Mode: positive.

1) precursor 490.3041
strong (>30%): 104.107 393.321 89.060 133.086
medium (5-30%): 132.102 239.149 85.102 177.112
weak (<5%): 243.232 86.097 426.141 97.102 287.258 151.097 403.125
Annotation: Ion formula C21H48NO9S+; adduct and structure open. Elutes at 10.3 min.
Peak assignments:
393.321 C21H45O6+
243.232 C15H31O2+
239.149 C10H23O6+
177.112 C8H17O4+
133.086 C6H13O3+
89.060 C4H9O2+
85.102 C6H13+

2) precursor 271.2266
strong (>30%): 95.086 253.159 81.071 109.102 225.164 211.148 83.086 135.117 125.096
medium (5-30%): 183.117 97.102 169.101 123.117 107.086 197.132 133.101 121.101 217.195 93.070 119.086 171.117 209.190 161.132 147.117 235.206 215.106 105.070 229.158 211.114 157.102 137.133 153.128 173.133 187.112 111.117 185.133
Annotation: Ion formula C16H31O3+; adduct and structure open. Elutes at 10.2 min.
Peak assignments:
235.206 C16H27O+
217.195 C16H25+
209.190 C14H25O+
173.133 C13H17+
153.128 C10H17O+
147.117 C11H15+
137.133 C10H17+
135.117 C10H15+
133.101 C10H13+
125.096 C8H13O+
123.117 C9H15+
121.101 C9H13+
119.086 C9H11+
111.117 C8H15+
109.102 C8H13+
107.086 C8H11+
105.070 C8H9+
97.102 C7H13+
95.086 C7H11+
93.070 C7H9+
83.086 C6H11+
81.071 C6H9+

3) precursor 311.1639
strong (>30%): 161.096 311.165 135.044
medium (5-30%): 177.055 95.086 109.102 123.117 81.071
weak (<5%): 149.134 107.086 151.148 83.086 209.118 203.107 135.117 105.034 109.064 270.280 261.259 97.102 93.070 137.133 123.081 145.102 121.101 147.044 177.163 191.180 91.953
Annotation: Formula C20H22O3, ion [M+H]+. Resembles Avobenzone (COc1ccc(C(=O)CC(=O)c2ccc(C(C)(C)C)cc2)cc1) but not peak for peak; possibly an isomer. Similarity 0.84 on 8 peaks. Elutes at 11.0 min.
Peak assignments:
311.165 C20H23O3+ (precursor)
203.107 C13H15O2+
177.055 C10H9O3+
161.096 C11H13O+
149.134 C11H17+
147.044 C9H7O2+
137.133 C10H17+
135.117 C10H15+
135.044 C8H7O2+
123.117 C9H15+
121.101 C9H13+
109.102 C8H13+
105.034 C7H5O+
97.102 C7H13+
95.086 C7H11+

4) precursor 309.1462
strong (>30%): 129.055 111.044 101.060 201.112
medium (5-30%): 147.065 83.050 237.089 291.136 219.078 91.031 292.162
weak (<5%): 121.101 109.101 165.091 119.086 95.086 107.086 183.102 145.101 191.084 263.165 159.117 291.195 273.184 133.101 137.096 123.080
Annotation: Ion formula C18H22NaO3+; adduct and structure open. This ion alone may not settle the call. Elutes at 8.9 min.
Peak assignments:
291.136 C18H20NaO2+
237.089 C14H14NaO2+
219.078 C14H12NaO+
129.055 C6H9O3+
111.044 C6H7O2+
101.060 C5H9O2+
83.050 C5H7O+

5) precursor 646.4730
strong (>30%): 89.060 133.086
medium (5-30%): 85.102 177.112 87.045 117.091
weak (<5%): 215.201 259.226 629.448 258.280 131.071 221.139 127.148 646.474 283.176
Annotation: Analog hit: Polidocanol | CCCCCCCCCCCCOCCOCCOCCOCCOCCOCCOCCOCCOCCO | [M+NH4]+ | delta +46.0055 | +CH2O2. That gives C31H64O12 ([M+NH4]+). The scaffold is a hypothesis. Elutes at 10.0 min.
Peak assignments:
646.474 C31H68NO12+ (precursor)
629.448 C31H65O12+
283.176 C12H27O7+
221.139 C10H21O5+
215.201 C13H27O2+
177.112 C8H17O4+
133.086 C6H13O3+
131.071 C6H11O3+
127.148 C9H19+
117.091 C6H13O2+
89.060 C4H9O2+
87.045 C4H7O2+
85.102 C6H13+

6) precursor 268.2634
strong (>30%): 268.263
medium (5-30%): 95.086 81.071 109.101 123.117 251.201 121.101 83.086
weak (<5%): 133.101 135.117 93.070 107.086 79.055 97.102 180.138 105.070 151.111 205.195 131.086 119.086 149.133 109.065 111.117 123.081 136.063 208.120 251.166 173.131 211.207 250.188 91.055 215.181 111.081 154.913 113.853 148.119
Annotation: Ion formula C17H34NO+; adduct and structure open. Elutes at 9.7 min.
Peak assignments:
268.263 C17H34NO+ (precursor)
211.207 C14H27O+
205.195 C15H25+
135.117 C10H15+
133.101 C10H13+
123.117 C9H15+
123.081 C8H11O+
121.101 C9H13+
119.086 C9H11+
111.117 C8H15+
111.081 C7H11O+
109.101 C8H13+
109.065 C7H9O+
107.086 C8H11+
105.070 C8H9+
97.102 C7H13+
95.086 C7H11+
93.070 C7H9+
91.055 C7H7+
83.086 C6H11+
81.071 C6H9+
79.055 C6H7+

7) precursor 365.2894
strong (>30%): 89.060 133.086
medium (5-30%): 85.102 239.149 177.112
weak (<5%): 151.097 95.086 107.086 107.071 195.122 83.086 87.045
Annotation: C19H41O6+; most likely C19H40O6 as [M+H]+. No structure assigned. Elutes at 10.0 min.
Peak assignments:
239.149 C10H23O6+
177.112 C8H17O4+
133.086 C6H13O3+
89.060 C4H9O2+
85.102 C6H13+
Structure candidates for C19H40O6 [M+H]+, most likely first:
3,6,9,12,15-Pentaoxatetracosan-1-ol, CCCCCCCCCOCCOCCOCCOCCOCCO (0.44)
CCCCCC(C)CCOCCOCCOCCOCCOCCO (0.06)
CCCCCCC(C)COCCOCCOCCOCCOCCO (0.04)
CC(C)CCCCCCOCCOCCOCCOCCOCCO (0.04)
CCC(C)CCCCCOCCOCCOCCOCCOCCO (0.03)
other (0.39)

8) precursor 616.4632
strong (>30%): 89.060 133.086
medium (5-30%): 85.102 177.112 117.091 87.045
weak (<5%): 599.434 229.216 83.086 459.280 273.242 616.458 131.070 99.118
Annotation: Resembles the [M+NH4]+ spectrum of Polidocanol (CCCCCCCCCCCCOCCOCCOCCOCCOCCOCCOCCOCCOCCO, m/z 600.4681); the precursor differs by +O. Formula C30H62O11, [M+NH4]+. Likely change: an extra oxygen (hydroxylated or oxidized form). The scaffold is a hypothesis. Elutes at 10.3 min.
Peak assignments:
616.458 C30H66NO11+ (precursor)
273.242 C16H33O3+
229.216 C14H29O2+
177.112 C8H17O4+
133.086 C6H13O3+
131.070 C6H11O3+
117.091 C6H13O2+
99.118 C7H15+
89.060 C4H9O2+
87.045 C4H7O2+
85.102 C6H13+
83.086 C6H11+

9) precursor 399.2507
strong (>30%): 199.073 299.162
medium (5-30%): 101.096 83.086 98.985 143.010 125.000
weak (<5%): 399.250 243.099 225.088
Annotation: Ion formula C18H40O7P+; adduct and structure open. Elutes at 10.4 min.
Peak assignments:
399.250 C18H40O7P+ (precursor)
199.073 C6H16O5P+
143.010 C2H8O5P+
125.000 C2H6O4P+
101.096 C6H13O+
98.985 H4O4P+
83.086 C6H11+

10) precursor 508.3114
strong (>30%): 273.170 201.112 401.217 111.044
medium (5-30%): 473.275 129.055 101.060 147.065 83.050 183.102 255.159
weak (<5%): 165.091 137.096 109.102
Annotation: C24H46NO10+; most likely C24H42O10 as [M+NH4]+. No structure assigned. Elutes at 8.7 min.
Peak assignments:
473.275 C24H41O9+
273.170 C14H25O5+
201.112 C10H17O4+
183.102 C10H15O3+
147.065 C6H11O4+
129.055 C6H9O3+
111.044 C6H7O2+
101.060 C5H9O2+
83.050 C5H7O+
Structure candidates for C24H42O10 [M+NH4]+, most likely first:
O=C(CCCCC(=O)OCCCCOC(=O)CCCCC(=O)OCCCCO)OCCCCO (0.40)
other (0.60)

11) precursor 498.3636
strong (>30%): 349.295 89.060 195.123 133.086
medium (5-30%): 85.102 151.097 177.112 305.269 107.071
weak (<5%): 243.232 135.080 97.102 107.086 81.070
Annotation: C24H52NO9+; most likely C24H48O9 as [M+NH4]+. No structure assigned. Elutes at 10.1 min.
Peak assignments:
349.295 C19H41O5+
305.269 C17H37O4+
243.232 C15H31O2+
195.123 C8H19O5+
177.112 C8H17O4+
151.097 C6H15O4+
133.086 C6H13O3+
107.071 C4H11O3+
89.060 C4H9O2+
85.102 C6H13+

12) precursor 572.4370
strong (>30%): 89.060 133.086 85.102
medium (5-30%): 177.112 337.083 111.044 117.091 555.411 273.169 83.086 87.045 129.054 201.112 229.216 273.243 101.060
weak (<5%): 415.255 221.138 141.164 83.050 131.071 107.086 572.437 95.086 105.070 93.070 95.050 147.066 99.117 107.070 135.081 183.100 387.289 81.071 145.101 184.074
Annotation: C28H62NO10+; most likely C28H58O10 as [M+NH4]+. No structure assigned. Elutes at 10.1 min.
Peak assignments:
572.437 C28H62NO10+ (precursor)
555.411 C28H59O10+
415.255 C18H39O10+
273.243 C16H33O3+
273.169 C14H25O5+
229.216 C14H29O2+
201.112 C10H17O4+
177.112 C8H17O4+
141.164 C10H21+
133.086 C6H13O3+
129.054 C6H9O3+
117.091 C6H13O2+
111.044 C6H7O2+
101.060 C5H9O2+
89.060 C4H9O2+
87.045 C4H7O2+
85.102 C6H13+
83.086 C6H11+
Structure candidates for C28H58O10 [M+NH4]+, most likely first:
CCCCCCCCCCOCCOCCOCCOCCOCCOCCOCCOCCOCCO (0.46)
CC(C)CCCCCCCOCCOCCOCCOCCOCCOCCOCCOCCOCCO (0.05)
other (0.49)

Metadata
Source given for the study: environmental samples
MS platform: Q Exactive
Preparation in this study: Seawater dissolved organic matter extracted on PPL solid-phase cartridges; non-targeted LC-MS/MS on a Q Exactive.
Extract: PPL solid-phase extraction
Material: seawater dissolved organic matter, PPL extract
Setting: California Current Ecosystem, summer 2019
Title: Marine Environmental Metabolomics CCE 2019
